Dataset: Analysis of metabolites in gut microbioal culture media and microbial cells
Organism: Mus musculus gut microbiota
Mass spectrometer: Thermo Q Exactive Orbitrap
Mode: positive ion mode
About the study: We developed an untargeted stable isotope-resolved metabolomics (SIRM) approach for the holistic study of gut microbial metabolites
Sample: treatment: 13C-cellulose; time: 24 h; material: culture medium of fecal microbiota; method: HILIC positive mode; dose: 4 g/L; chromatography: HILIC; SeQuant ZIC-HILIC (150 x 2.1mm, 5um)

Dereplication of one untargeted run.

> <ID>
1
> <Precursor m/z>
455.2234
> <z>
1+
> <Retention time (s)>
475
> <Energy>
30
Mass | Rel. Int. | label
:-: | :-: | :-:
58.0660 | 34 | 
70.0659 | 82 | C4H8N+
72.0815 | 57 | C4H10N+
84.0448 | 23 | 
84.0813 | 37 | 
86.0969 | 228 | C5H12N+
89.1079 | 28 | 
104.0708 | 69 | C4H10NO2+
110.0715 | 325 | C5H8N3+
116.0707 | 48 | C5H10NO2+
129.1021 | 27 | 
146.0267 | 21 | 
150.0661 | 28 | 
156.0766 | 999 | C6H10N3O2+
157.0798 | 63 | 
169.0604 | 41 | C7H9N2O3+
182.0810 | 20 | 
187.0711 | 54 | C7H11N2O4+
269.1604 | 44 | 
326.1818 | 41 | C14H24N5O4+
437.2136 | 56 | C19H29N6O6+ loss of H2O
455.2237 | 50 | precursor
Call: Likely formula C19H30N6O7 ([M+H]+, ion C19H31N6O7+).

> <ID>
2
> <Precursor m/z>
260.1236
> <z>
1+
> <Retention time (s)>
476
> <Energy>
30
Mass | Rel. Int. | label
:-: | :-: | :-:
70.0658 | 44 | C4H8N+
74.0607 | 54 | C3H8NO+
84.0813 | 16 | C5H10N+
86.0969 | 8 | C5H12N+
113.0710 | 8 | C5H9N2O+
115.0867 | 51 | C5H11N2O+
116.0709 | 6 | C5H10NO2+
120.0656 | 45 | C4H10NO3+
132.0112 | 7 | 
141.0657 | 12 | C6H9N2O2+
152.9495 | 13 | 
159.0763 | 28 | C6H11N2O3+
169.0970 | 6 | C8H13N2O2+ loss of C2H5NO3
184.1082 | 8 | C8H14N3O2+ loss of C2H4O3
188.0817 | 6 | C10H10N3O+ loss of H8O4
196.1078 | 7 | C9H14N3O2+ loss of CH2O2 + H2O
197.0919 | 8 | C9H13N2O3+ loss of CH5NO2
213.1226 | 9 | 
214.1183 | 57 | C9H16N3O3+ loss of CH2O2
215.1217 | 6 | 
242.1131 | 39 | C10H16N3O4+ loss of H2O
243.1166 | 5 | 
260.1236 | 999 | precursor
Call: Likely formula C10H17N3O5 ([M+H]+, ion C10H18N3O5+).

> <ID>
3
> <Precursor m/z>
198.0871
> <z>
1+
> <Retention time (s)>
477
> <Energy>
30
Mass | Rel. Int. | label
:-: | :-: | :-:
70.0658 | 36 | 
72.0814 | 41 | C4H10N+
95.0608 | 24 | 
107.0606 | 39 | 
109.0762 | 37 | 
110.0603 | 143 | C6H8NO+ loss of C2H4N2O2
110.0715 | 115 | C5H8N3+ loss of C3H4O3
120.0445 | 21 | 
123.0554 | 22 | 
123.0805 | 26 | 
125.0709 | 38 | 
126.0914 | 30 | 
134.0712 | 51 | C7H8N3+ loss of CH2O2 + H2O
135.0552 | 40 | C7H7N2O+ loss of CH5NO2
137.0708 | 75 | C7H9N2O+ loss of CH3NO2
148.0336 | 35 | 
152.0817 | 999 | C7H10N3O+ loss of CH2O2
153.0850 | 88 | 
153.1019 | 33 | 
156.0654 | 318 | C7H10NO3+ loss of CH2N2
156.0764 | 196 | C6H10N3O2+ loss of C2H2O
161.0370 | 22 | 
180.0765 | 50 | C8H10N3O2+ loss of H2O
181.0604 | 28 | 
181.0967 | 22 | 
182.0558 | 78 | C7H8N3O3+ loss of CH4
198.0870 | 653 | precursor
Call: Likely formula C8H11N3O3 ([M+H]+, ion C8H12N3O3+). Likely class: Carboxylic acids and derivatives.
Structure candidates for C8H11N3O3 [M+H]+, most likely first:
  3-(2-acetyl-1H-imidazol-5-yl)-2-aminopropanoic acid, CC(=O)c1ncc(CC(N)C(=O)O)[nH]1 (7%)
  N-Acetylhistidine, CC(=O)NC(Cc1cnc[nH]1)C(=O)O (6%)
  something else (87%)

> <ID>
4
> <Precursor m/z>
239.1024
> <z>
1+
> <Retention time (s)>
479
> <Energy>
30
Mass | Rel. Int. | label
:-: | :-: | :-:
56.0503 | 21 | 
70.0658 | 33 | 
84.0449 | 38 | 
84.0813 | 31 | 
109.0287 | 27 | 
114.0552 | 120 | C5H8NO2+
130.0499 | 27 | 
134.0270 | 42 | 
142.0498 | 213 | C6H8NO3+ loss of C5H7NO
160.0603 | 23 | 
164.0704 | 47 | C9H10NO2+ loss of C2H5NO2
179.1177 | 45 | 
192.0653 | 54 | C10H10NO3+ loss of CH5NO
193.0970 | 46 | C10H13N2O2+ loss of CH2O2
193.1333 | 202 | 
194.0810 | 23 | 
194.1368 | 26 | 
195.1125 | 21 | 
203.0813 | 59 | C11H11N2O2+ loss of 2 H2O
212.1279 | 28 | 
221.0918 | 999 | C11H13N2O3+ loss of H2O
221.1275 | 37 | 
222.0954 | 139 | 
223.1073 | 102 | 
237.0975 | 29 | 
239.1023 | 340 | 
Call: Likely formula C11H14N2O4 ([M+H]+, ion C11H15N2O4+).

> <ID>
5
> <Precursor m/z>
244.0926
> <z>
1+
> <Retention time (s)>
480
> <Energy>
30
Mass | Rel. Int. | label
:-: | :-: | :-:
55.0187 | 134 | C3H3O+
70.0295 | 480 | C3H4NO+
70.0658 | 999 | C4H8N+
72.0815 | 145 | C4H10N+
84.0449 | 146 | C4H6NO+
84.0813 | 218 | C5H10N+
105.0007 | 145 | 
110.0715 | 641 | C5H8N3+
116.0707 | 166 | C5H10NO2+
118.9621 | 166 | 
121.0649 | 518 | C8H9O+
123.0918 | 117 | C7H11N2+
124.9548 | 395 | 
125.0346 | 384 | C5H5N2O2+
130.0498 | 110 | C5H8NO3+
136.9724 | 112 | 
146.0269 | 179 | 
147.0762 | 328 | C5H11N2O3+ loss of C4H3NO2
152.9496 | 506 | 
153.0657 | 277 | C7H9N2O2+ loss of C2H5NO3
154.9452 | 97 | 
155.0450 | 241 | C6H7N2O3+ loss of C3H7NO2
167.0450 | 132 | C7H7N2O3+ loss of C2H7NO2
169.0605 | 112 | C7H9N2O3+ loss of C2H5NO2
171.0761 | 114 | C7H11N2O3+ loss of C2H3NO2
179.0448 | 143 | C8H7N2O3+ loss of CH7NO2
181.0606 | 187 | C8H9N2O3+ loss of CH5NO2
185.0555 | 276 | C7H9N2O4+ loss of C2H5NO
191.0449 | 387 | C9H7N2O3+ loss of 2 H2O + NH3
196.1078 | 103 | 
199.0711 | 356 | C8H11N2O4+ loss of CH3NO
199.1074 | 177 | 
209.0554 | 478 | C9H9N2O4+ loss of H2O + NH3
227.0659 | 146 | C9H11N2O5+ loss of NH3
227.1021 | 108 | 
242.1129 | 172 | 
Call: Likely formula C9H13N3O5 ([M+H]+, ion C9H14N3O5+).

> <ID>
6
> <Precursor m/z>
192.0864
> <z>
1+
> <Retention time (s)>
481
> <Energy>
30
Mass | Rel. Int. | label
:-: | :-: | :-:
56.0504 | 75 | C3H6N+
82.0657 | 27 | 
84.0813 | 22 | 
100.0760 | 384 | C5H10NO+ loss of C2H4O4
101.0712 | 25 | 
102.0552 | 207 | C4H8NO2+ loss of C3H6O3
116.0708 | 33 | 
128.0706 | 197 | C6H10NO2+ loss of CH2O2 + H2O
145.0970 | 23 | 
146.0270 | 27 | 
146.0810 | 999 | C6H12NO3+ loss of CH2O2
147.0843 | 73 | 
156.0653 | 45 | C7H10NO3+ loss of 2 H2O
174.0759 | 164 | C7H12NO4+ loss of H2O
190.1074 | 23 | 
192.0864 | 163 | precursor
Call: Likely formula C7H13NO5 ([M+H]+, ion C7H14NO5+). Likely class: Carboxylic acids and derivatives.
Structure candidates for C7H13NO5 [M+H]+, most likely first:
  CC(NC(C(=O)O)C(C)O)C(=O)O (20%)
  something else (80%)

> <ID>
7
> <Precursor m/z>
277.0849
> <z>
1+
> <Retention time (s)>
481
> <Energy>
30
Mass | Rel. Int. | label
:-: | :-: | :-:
58.0660 | 75 | C3H8N+
70.0659 | 41 | C4H8N+
72.0815 | 309 | C4H10N+
84.0449 | 24 | 
84.0813 | 62 | C5H10N+
86.0064 | 95 | C3H4NS+
86.0508 | 21 | 
86.0605 | 45 | C4H8NO+
100.0219 | 46 | C4H6NS+
100.0760 | 41 | C5H10NO+
102.0552 | 25 | 
104.0709 | 160 | C4H10NO2+
114.0551 | 26 | 
116.0707 | 25 | 
118.0864 | 303 | C5H12NO2+
120.0688 | 25 | 
130.0499 | 31 | 
132.0113 | 999 | C4H6NO2S+
132.0654 | 70 | C5H10NO3+
133.0147 | 46 | 
136.0635 | 71 | 
142.0498 | 28 | 
143.0530 | 22 | 
144.1018 | 29 | 
146.0269 | 216 | C5H8NO2S+
149.0669 | 66 | 
158.0446 | 21 | 
185.0742 | 49 | C8H13N2OS+ loss of C2H4O4
229.0637 | 24 | 
231.0794 | 241 | C9H15N2O3S+ loss of CH2O2
231.1333 | 21 | 
232.0828 | 24 | 
257.1272 | 84 | 
259.1284 | 24 | 
277.0846 | 80 | precursor
Call: Likely formula C10H16N2O5S ([M+H]+, ion C10H17N2O5S+). Likely class: Carboxylic acids and derivatives.

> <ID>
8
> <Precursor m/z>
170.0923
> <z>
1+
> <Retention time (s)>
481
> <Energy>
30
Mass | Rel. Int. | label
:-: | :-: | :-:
60.0564 | 62 | 
70.0658 | 78 | C4H8N+
72.0815 | 20 | C4H10N+ loss of C3H2N2O2
73.0476 | 39 | 
81.0704 | 50 | C6H9+ loss of CH3N3O2
83.0608 | 20 | C4H7N2+ loss of C3H5NO2
84.0813 | 95 | C5H10N+ loss of C2H2N2O2
89.0424 | 20 | 
95.0607 | 33 | C5H7N2+ loss of C2H5NO2
96.0686 | 196 | 
97.0764 | 62 | C5H9N2+ loss of C2H3NO2
105.0007 | 28 | 
109.0650 | 176 | 
109.0762 | 268 | C6H9N2+ loss of CH3NO2
111.0442 | 39 | C6H7O2+ loss of CH5N3
111.0806 | 20 | 
114.0915 | 27 | C6H12NO+ loss of CN2O
123.0805 | 78 | 
124.0506 | 233 | C5H6N3O+ loss of C2H6O
124.0870 | 70 | C6H10N3+ loss of CH2O2
125.0710 | 53 | C6H9N2O+ loss of CH3NO
125.0961 | 28 | 
125.1073 | 110 | 
126.0549 | 23 | C6H8NO2+ loss of CH4N2
126.0914 | 50 | 
126.1026 | 209 | C6H12N3+ loss of CO2
142.0496 | 23 | 
142.0862 | 34 | 
152.0453 | 57 | 
152.0704 | 178 | 
153.0657 | 30 | C7H9N2O2+ loss of NH3
153.0734 | 20 | 
153.1021 | 21 | 
154.0860 | 43 | 
168.1129 | 26 | 
170.0921 | 999 | precursor
Call: Composition C7H12N3O2+; not identified further.

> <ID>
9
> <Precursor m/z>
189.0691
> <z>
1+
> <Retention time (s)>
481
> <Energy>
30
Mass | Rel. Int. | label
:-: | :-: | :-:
70.0658 | 54 | C4H8N+
72.0815 | 37 | 
73.0476 | 76 | 
82.0657 | 54 | C5H8N+
84.0813 | 68 | C5H10N+
88.0664 | 25 | 
90.0554 | 45 | C3H8NO2+ loss of C4H5NS
98.0604 | 51 | C5H8NO+ loss of C2H5NOS
100.0219 | 79 | C4H6NS+ loss of C3H7NO2
100.0760 | 46 | C5H10NO+ loss of C2H3NOS
101.0600 | 87 | C5H9O2+ loss of C2H4N2S
112.0759 | 46 | C6H10NO+ loss of CH3NOS
114.0374 | 126 | C5H8NS+ loss of C2H5NO2
116.0707 | 311 | C5H10NO2+ loss of C2H3NS
117.0643 | 28 | 
126.0550 | 35 | 
126.0914 | 325 | C7H12NO+ loss of HNOS
128.0706 | 117 | C6H10NO2+ loss of CH3NS
129.1022 | 64 | C6H13N2O+ loss of COS
130.0499 | 78 | 
130.0862 | 57 | C6H12NO2+ loss of CHNS
135.0746 | 30 | 
142.0498 | 32 | 
142.0861 | 42 | C7H12NO2+ loss of HNS
143.1178 | 51 | 
144.0654 | 59 | 
144.1018 | 110 | 
144.1131 | 46 | 
146.0269 | 27 | 
154.0860 | 25 | 
160.0425 | 999 | C6H10NO2S+ loss of CH3N
161.0461 | 71 | 
171.1125 | 32 | 
172.0424 | 69 | C7H10NO2S+ loss of NH3
172.0966 | 141 | 
189.0691 | 93 | precursor
Call: Best formula C7H12N2O2S as [M+H]+; not identified further.

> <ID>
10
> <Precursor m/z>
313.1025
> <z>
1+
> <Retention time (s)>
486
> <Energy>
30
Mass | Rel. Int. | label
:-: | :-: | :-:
70.0659 | 91 | C4H8N+
72.0815 | 28 | 
74.0243 | 24 | 
84.0449 | 120 | C4H6NO+
84.0813 | 34 | 
86.0969 | 25 | 
110.0715 | 73 | 
114.0551 | 40 | 
116.0708 | 107 | C5H10NO2+
126.0550 | 44 | C6H8NO2+
129.1022 | 21 | 
130.0499 | 36 | 
130.0863 | 28 | 
138.0548 | 462 | C7H8NO2+
139.0581 | 34 | 
142.0497 | 55 | C6H8NO3+
156.0656 | 66 | C7H10NO3+
156.0766 | 100 | 
157.0971 | 35 | 
172.0602 | 80 | C7H10NO4+
184.0061 | 50 | 
184.0603 | 999 | C8H10NO4+
185.0636 | 82 | 
199.1187 | 94 | 
205.9938 | 64 | 
208.0095 | 30 | 
217.1293 | 68 | 
221.0919 | 42 | C11H13N2O3+ loss of C2H4O4
267.0971 | 351 | C12H15N2O5+ loss of CH2O2
268.1009 | 51 | 
295.0918 | 52 | C13H15N2O6+ loss of H2O
313.1021 | 69 | precursor
Call: Likely formula C13H16N2O7 ([M+H]+, ion C13H17N2O7+). Likely class: Carboxylic acids and derivatives.

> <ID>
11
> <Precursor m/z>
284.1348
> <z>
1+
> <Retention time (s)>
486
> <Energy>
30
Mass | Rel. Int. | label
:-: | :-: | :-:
58.0660 | 27 | 
70.0658 | 48 | C4H8N+
84.0813 | 62 | C5H10N+
104.0709 | 60 | C4H10NO2+
110.0715 | 999 | C5H8N3+
111.0748 | 51 | 
116.0707 | 37 | 
129.1021 | 40 | C6H13N2O+
130.0499 | 82 | C5H8NO3+
131.9936 | 97 | 
138.0661 | 58 | C6H8N3O+
145.0191 | 43 | 
146.0269 | 35 | 
147.0762 | 151 | C5H11N2O3+
150.0773 | 70 | 
152.0566 | 32 | 
154.0722 | 484 | C5H8N5O+
155.0925 | 72 | C6H11N4O+
156.0766 | 149 | 
167.1178 | 25 | 
177.9989 | 164 | 
196.0827 | 55 | C7H10N5O2+ loss of C4H8O2
204.0880 | 25 | 
210.0871 | 173 | C9H12N3O3+ loss of C2H6N2O
221.1034 | 44 | C10H13N4O2+ loss of CH5NO2
236.1025 | 32 | 
239.1140 | 68 | C10H15N4O3+ loss of CH3NO
239.1497 | 179 | 
249.0978 | 107 | C11H13N4O3+ loss of H2O + NH3
250.0919 | 35 | 
254.0766 | 99 | 
266.1248 | 28 | 
267.0423 | 24 | 
267.1334 | 31 | 
268.1035 | 58 | C10H14N5O4+ loss of CH4
284.1364 | 64 | precursor
Call: Likely formula C11H17N5O4 ([M+H]+, ion C11H18N5O4+). Likely class: Carboxylic acids and derivatives.
Structure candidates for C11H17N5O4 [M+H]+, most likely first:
  Histidylglutamine, NC(=O)CCC(NC(=O)C(N)Cc1c[nH]cn1)C(=O)O (10%)
  something else (90%)

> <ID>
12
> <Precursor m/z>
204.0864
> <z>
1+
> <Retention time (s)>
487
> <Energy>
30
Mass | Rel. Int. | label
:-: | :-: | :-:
70.0658 | 999 | C4H8N+
71.0692 | 55 | 
72.0815 | 51 | C4H10N+
74.0607 | 55 | C3H8NO+
82.0657 | 273 | C5H8N+
84.0449 | 63 | C4H6NO+
84.0813 | 208 | C5H10N+
98.0604 | 72 | C5H8NO+
100.0396 | 54 | C4H6NO2+
101.0171 | 48 | 
102.0553 | 57 | C4H8NO2+
110.0715 | 52 | 
112.0758 | 98 | C6H10NO+ loss of C2H4O4
114.0551 | 49 | C5H8NO2+ loss of C3H6O3
116.0707 | 123 | C5H10NO2+ loss of C3H4O3
124.0757 | 208 | C7H10NO+ loss of CH4O4
126.0549 | 104 | C6H8NO2+ loss of C2H6O3
128.0706 | 136 | C6H10NO2+ loss of C2H4O3
129.1022 | 198 | 
130.0862 | 135 | C6H12NO2+ loss of C2H2O3
133.0738 | 54 | 
138.0548 | 56 | C7H8NO2+ loss of CH6O3
140.0704 | 849 | C7H10NO2+ loss of CH2O2 + H2O
140.1068 | 48 | 
141.0737 | 79 | 
141.1021 | 301 | 
142.0861 | 92 | C7H12NO2+ loss of CH2O3
144.0654 | 149 | C6H10NO3+ loss of C2H4O2
147.1126 | 50 | 
158.0269 | 77 | 
158.0810 | 505 | C7H12NO3+ loss of CH2O2
160.0425 | 311 | 
186.0759 | 188 | C8H12NO4+ loss of H2O
186.1122 | 62 | 
187.1075 | 247 | 
204.0868 | 187 | precursor
Call: Composition C8H14NO5+; not identified further. Likely class: Carboxylic acids and derivatives.

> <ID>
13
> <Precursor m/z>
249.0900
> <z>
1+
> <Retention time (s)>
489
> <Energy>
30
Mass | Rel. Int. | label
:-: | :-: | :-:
60.0452 | 37 | 
68.0502 | 23 | 
70.0659 | 68 | C4H8N+
72.0451 | 26 | 
72.0815 | 207 | C4H10N+
81.0341 | 151 | C5H5O+
84.0449 | 70 | C4H6NO+
84.0813 | 65 | C5H10N+
86.0605 | 65 | C4H8NO+
86.0970 | 90 | C5H12N+
90.0554 | 594 | C3H8NO2+
95.0608 | 60 | C5H7N2+
98.0604 | 107 | C5H8NO+
110.0603 | 35 | 
110.0715 | 90 | 
114.0374 | 67 | C5H8NS+
116.0707 | 35 | 
118.0864 | 157 | C5H12NO2+
128.0706 | 30 | 
130.0499 | 47 | C5H8NO3+
130.0863 | 26 | 
132.0114 | 32 | 
146.0269 | 46 | C5H8NO2S+
156.0766 | 26 | 
158.0269 | 76 | C6H8NO2S+ loss of C3H9NO2
160.0425 | 999 | C6H10NO2S+ loss of C3H7NO2
161.0462 | 65 | 
184.0427 | 46 | C8H10NO2S+ loss of CH7NO2
184.0967 | 65 | C9H14NO3+ loss of H3NOS
202.1072 | 44 | C9H16NO4+ loss of HNS
214.0529 | 60 | C9H12NO3S+ loss of H2O + NH3
230.0480 | 42 | 
230.1021 | 36 | 
232.0634 | 52 | C9H14NO4S+ loss of NH3
247.0740 | 26 | 
249.0899 | 336 | precursor
Call: Tentative composition C9H17N2O4S+. Likely class: Carboxylic acids and derivatives.

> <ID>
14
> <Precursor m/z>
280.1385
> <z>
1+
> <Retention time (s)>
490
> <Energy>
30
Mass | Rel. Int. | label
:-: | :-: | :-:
70.0659 | 260 | C4H8N+
72.0815 | 208 | C4H10N+
84.0449 | 99 | C4H6NO+
84.0813 | 83 | C5H10N+
86.0064 | 96 | 
89.0423 | 214 | 
99.0444 | 142 | C5H7O2+
102.0375 | 127 | 
114.0551 | 262 | C5H8NO2+
116.0708 | 128 | C5H10NO2+
117.0548 | 324 | C5H9O3+
118.0864 | 566 | C5H12NO2+
130.0322 | 86 | 
130.0863 | 330 | C6H12NO2+
131.0161 | 103 | 
132.0114 | 610 | 
133.0147 | 230 | 
142.0498 | 320 | C6H8NO3+
144.0654 | 98 | C6H10NO3+
146.0269 | 107 | 
148.0425 | 855 | 
150.0493 | 370 | 
150.0773 | 278 | C5H12NO4+
151.0695 | 155 | 
158.0269 | 385 | 
159.0353 | 77 | 
176.0374 | 145 | 
189.9989 | 428 | 
193.0089 | 120 | 
216.1227 | 146 | C10H18NO4+ loss of CH2O2 + H2O
232.1176 | 78 | C10H18NO5+ loss of CH4O2
234.1332 | 999 | C10H20NO5+ loss of CH2O2
235.1076 | 93 | 
235.1367 | 104 | 
238.1293 | 86 | C9H20NO6+ loss of C2H2O
280.1390 | 402 | precursor
Call: Likely formula C11H21NO7 ([M+H]+, ion C11H22NO7+). Likely class: Carboxylic acids and derivatives.

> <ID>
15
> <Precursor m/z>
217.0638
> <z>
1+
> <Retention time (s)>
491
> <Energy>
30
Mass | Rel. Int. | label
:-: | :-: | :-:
70.0658 | 79 | C4H8N+
72.0451 | 31 | 
72.0815 | 84 | C4H10N+
84.0813 | 51 | C5H10N+
90.0554 | 37 | 
97.0288 | 29 | 
100.0219 | 999 | C4H6NS+
101.0250 | 33 | 
105.0007 | 30 | 
113.0711 | 29 | 
114.0551 | 79 | C5H8NO2+
115.0867 | 33 | 
116.0707 | 24 | 
130.0498 | 30 | 
141.0657 | 42 | C6H9N2O2+ loss of C2H4OS
142.0038 | 38 | 
142.9961 | 57 | 
143.0635 | 42 | C6H11N2S+ loss of C2H2O3
146.0268 | 516 | C5H8NO2S+ loss of C3H5NO
154.0860 | 76 | C8H12NO2+ loss of HNOS
154.1224 | 28 | 
155.0812 | 45 | C7H11N2O2+ loss of CH2OS
158.0811 | 55 | C7H12NO3+ loss of CHNS
159.0762 | 29 | 
160.0225 | 34 | 
170.0921 | 113 | 
171.0585 | 27 | 
171.0761 | 165 | C7H11N2O3+ loss of CH2S
171.9881 | 31 | 
172.0424 | 96 | C7H10NO2S+ loss of CH3NO
172.0965 | 122 | 
200.0373 | 35 | 
200.0915 | 68 | 
200.1027 | 37 | 
215.0938 | 42 | 
215.1026 | 27 | 
Call: Likely formula C8H12N2O3S ([M+H]+, ion C8H13N2O3S+).

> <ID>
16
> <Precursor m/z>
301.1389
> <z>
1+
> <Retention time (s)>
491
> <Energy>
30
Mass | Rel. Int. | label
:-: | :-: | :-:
70.0659 | 339 | C4H8N+
72.0815 | 81 | C4H10N+
84.0449 | 118 | C4H6NO+
84.0813 | 626 | C5H10N+
86.0970 | 64 | C5H12N+
100.0219 | 58 | 
101.0713 | 73 | C4H9N2O+
105.9783 | 61 | CNO5+
110.0715 | 123 | 
112.0759 | 180 | C6H10NO+
115.0868 | 61 | C5H11N2O+
116.0708 | 219 | C5H10NO2+
126.0914 | 805 | C7H12NO+
127.0947 | 84 | 
130.0499 | 73 | C5H8NO3+
146.0269 | 624 | 
148.0335 | 62 | 
151.9834 | 101 | 
155.0814 | 56 | C7H11N2O2+
156.0765 | 60 | 
162.0216 | 70 | 
164.0284 | 108 | 
184.0603 | 62 | C8H10NO4+
186.0872 | 60 | 
191.0482 | 103 | 
195.1126 | 139 | C10H15N2O2+
211.0711 | 70 | C9H11N2O4+ loss of C4H10O2
212.0947 | 126 | C13H12N2O+•
213.1231 | 999 | C10H17N2O3+ loss of C3H4O3
214.1266 | 138 | 
254.1131 | 107 | 
255.1335 | 533 | C12H19N2O4+ loss of CH2O2
256.1286 | 79 | 
259.1285 | 124 | C11H19N2O5+ loss of C2H2O
284.9632 | 70 | 
301.1388 | 145 | precursor
Call: Likely formula C13H20N2O6 ([M+H]+, ion C13H21N2O6+).

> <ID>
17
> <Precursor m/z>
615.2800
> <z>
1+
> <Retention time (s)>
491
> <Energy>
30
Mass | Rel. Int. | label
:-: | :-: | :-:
70.0658 | 427 | C4H8N+
72.0815 | 24 | 
84.0813 | 64 | C5H10N+
86.0970 | 21 | 
102.0552 | 26 | 
104.0532 | 29 | 
116.0708 | 24 | 
129.1022 | 152 | C6H13N2O+
150.0582 | 172 | C5H12NO2S+
181.0970 | 50 | C9H13N2O2+
195.1126 | 43 | C10H15N2O2+
209.0919 | 84 | C10H13N2O3+
222.1234 | 79 | C11H16N3O2+
240.1339 | 121 | C11H18N3O3+
247.1107 | 999 | C10H19N2O3S+
248.1143 | 101 | 
286.1395 | 26 | 
302.0803 | 23 | 
323.1712 | 23 | 
333.1551 | 27 | 
351.1655 | 99 | 
369.1762 | 130 | 
370.1797 | 20 | 
Call: Likely formula C26H42N6O9S ([M+H]+, ion C26H43N6O9S+). Likely class: Polypeptides.
Structure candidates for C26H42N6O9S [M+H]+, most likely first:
  CSCCC(NC(=O)C1CCCN1C(=O)C(CCC(=O)O)NC(=O)C(CCCCN)NC(=O)C1CCC(=O)N1)C(=O)O (in silico) (21%)
  something else (79%)

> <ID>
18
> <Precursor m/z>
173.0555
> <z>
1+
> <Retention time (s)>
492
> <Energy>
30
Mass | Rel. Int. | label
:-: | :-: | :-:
70.0658 | 47 | C4H8N+
74.0243 | 21 | 
99.0557 | 33 | 
100.0396 | 131 | C4H6NO2+ loss of C2H3NO2
112.0759 | 103 | 
117.0660 | 906 | C4H9N2O2+ loss of C2O2
118.0693 | 38 | 
127.0502 | 327 | C5H7N2O2+ loss of CH2O2
128.0706 | 181 | 
145.0606 | 999 | C5H9N2O3+ loss of CO
146.0639 | 62 | 
155.0449 | 64 | C6H7N2O3+ loss of H2O
171.0762 | 59 | 
171.1126 | 105 | 
173.0555 | 190 | precursor
Call: Composition C6H9N2O4+; not identified further.
